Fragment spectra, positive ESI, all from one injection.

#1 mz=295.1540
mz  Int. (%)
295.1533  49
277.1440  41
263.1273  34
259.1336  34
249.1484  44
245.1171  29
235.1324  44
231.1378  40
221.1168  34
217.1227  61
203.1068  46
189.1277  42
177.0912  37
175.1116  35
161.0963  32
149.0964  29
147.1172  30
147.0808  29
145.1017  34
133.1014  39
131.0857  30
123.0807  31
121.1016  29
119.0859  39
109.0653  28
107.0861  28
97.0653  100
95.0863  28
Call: Ion C16H23O5+, likely [M+H]+ of C16H22O5; structure open. (p = 0.71). Elutes at 7.3 min.
Peak assignments: 295.1533 = C16H23O5+ precursor | 277.1440 = C16H21O4+ (loss of H2O) | 259.1336 = C16H19O3+ (loss of 2 H2O) | 249.1484 = C15H21O3+ (loss of CH2O2) | 245.1171 = C15H17O3+ (loss of CH6O2) | 231.1378 = C15H19O2+ (loss of CH2O2 + H2O) | 217.1227 = C14H17O2+ (loss of C2H6O3) | 203.1068 = C13H15O2+ (loss of C3H8O3) | 189.1277 = C13H17O+ | 177.0912 = C11H13O2+ | 175.1116 = C12H15O+ | 161.0963 = C11H13O+ | 149.0964 = C10H13O+ | 147.1172 = C11H15+ | 147.0808 = C10H11O+ | 131.0857 = C10H11+ | 123.0807 = C8H11O+ | 121.1016 = C9H13+ | 119.0859 = C9H11+ | 109.0653 = C7H9O+ | 107.0861 = C8H11+ | 97.0653 = C6H9O+ | 95.0863 = C7H11+

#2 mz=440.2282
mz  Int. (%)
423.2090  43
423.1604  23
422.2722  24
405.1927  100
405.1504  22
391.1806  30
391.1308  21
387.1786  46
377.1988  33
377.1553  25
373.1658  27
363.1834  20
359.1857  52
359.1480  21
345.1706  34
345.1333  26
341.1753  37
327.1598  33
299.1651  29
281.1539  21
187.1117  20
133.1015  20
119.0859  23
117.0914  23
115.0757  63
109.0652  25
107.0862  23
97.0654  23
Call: Ion C22H34NO8+, likely [M+NH4]+ of C22H30O8; structure open. (p = 0.96). Elutes at 7.3 min.
Peak assignments: 405.1927 = C22H29O7+ (loss of H2O + NH3) | 373.1658 = C21H25O6+ (loss of CH9NO2) | 359.1857 = C21H27O5+ (loss of CH7NO3) | 345.1706 = C20H25O5+ (loss of C2H9NO3) | 345.1333 = C19H21O6+ (loss of C3H13NO2) | 341.1753 = C21H25O4+ (loss of CH9NO4) | 327.1598 = C20H23O4+ | 299.1651 = C19H23O3+ | 281.1539 = C19H21O2+ | 187.1117 = C13H15O+ | 119.0859 = C9H11+ | 117.0914 = C6H13O2+ | 115.0757 = C6H11O2+ | 109.0652 = C7H9O+ | 107.0862 = C8H11+ | 97.0654 = C6H9O+

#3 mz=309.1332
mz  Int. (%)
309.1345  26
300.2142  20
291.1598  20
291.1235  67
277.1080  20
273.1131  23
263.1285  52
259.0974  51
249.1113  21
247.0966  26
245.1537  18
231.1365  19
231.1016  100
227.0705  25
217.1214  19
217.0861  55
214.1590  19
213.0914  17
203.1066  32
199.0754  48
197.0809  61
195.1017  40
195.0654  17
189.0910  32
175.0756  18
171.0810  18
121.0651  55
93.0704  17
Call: Ion C16H21O6+, likely [M+H]+ of C16H20O6; structure open. Class: Prenol lipids. (p = 0.97). Elutes at 7.3 min.
Peak assignments: 309.1345 = C16H21O6+ precursor | 291.1235 = C16H19O5+ (loss of H2O) | 277.1080 = C15H17O5+ (loss of CH4O) | 273.1131 = C16H17O4+ (loss of 2 H2O) | 263.1285 = C15H19O4+ (loss of CH2O2) | 259.0974 = C15H15O4+ (loss of CH6O2) | 247.0966 = C14H15O4+ (loss of C2H6O2) | 231.1016 = C14H15O3+ (loss of C2H6O3) | 227.0705 = C14H11O3+ (loss of C2H10O3) | 217.0861 = C13H13O3+ (loss of C3H8O3) | 213.0914 = C14H13O2+ (loss of C2H8O4) | 203.1066 = C13H15O2+ | 199.0754 = C13H11O2+ | 197.0809 = C10H13O4+ | 195.1017 = C11H15O3+ | 195.0654 = C10H11O4+ | 189.0910 = C12H13O2+ | 175.0756 = C11H11O2+ | 171.0810 = C12H11O+ | 121.0651 = C8H9O+ | 93.0704 = C7H9+
Chance of each structure for C16H20O6 [M+H]+: COC1=C(OC)C(=O)C(CCC2(C)CCC(=O)O2)=C(C)C1=O, p=0.30 | COC1=C(OC)C(=O)C(CC=C(C)CCC(=O)O)=C(C)C1=O, p=0.17 | COCC12C(=O)C(OC)=CC(=O)C1CC=C(C)C2CC(=O)O, p=0.09 | C=CCC1=C(C(C)(C)CC(=O)O)C(=O)C(OC)=C(OC)C1=O, p=0.04 | none of these, p=0.40

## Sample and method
Source given for the study: environmental samples
Acquired on: Q Exactive
Preparation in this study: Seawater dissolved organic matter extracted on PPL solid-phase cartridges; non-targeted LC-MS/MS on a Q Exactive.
Material: seawater dissolved organic matter, PPL extract
Setting: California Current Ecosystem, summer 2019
Extract: PPL solid-phase extraction
Data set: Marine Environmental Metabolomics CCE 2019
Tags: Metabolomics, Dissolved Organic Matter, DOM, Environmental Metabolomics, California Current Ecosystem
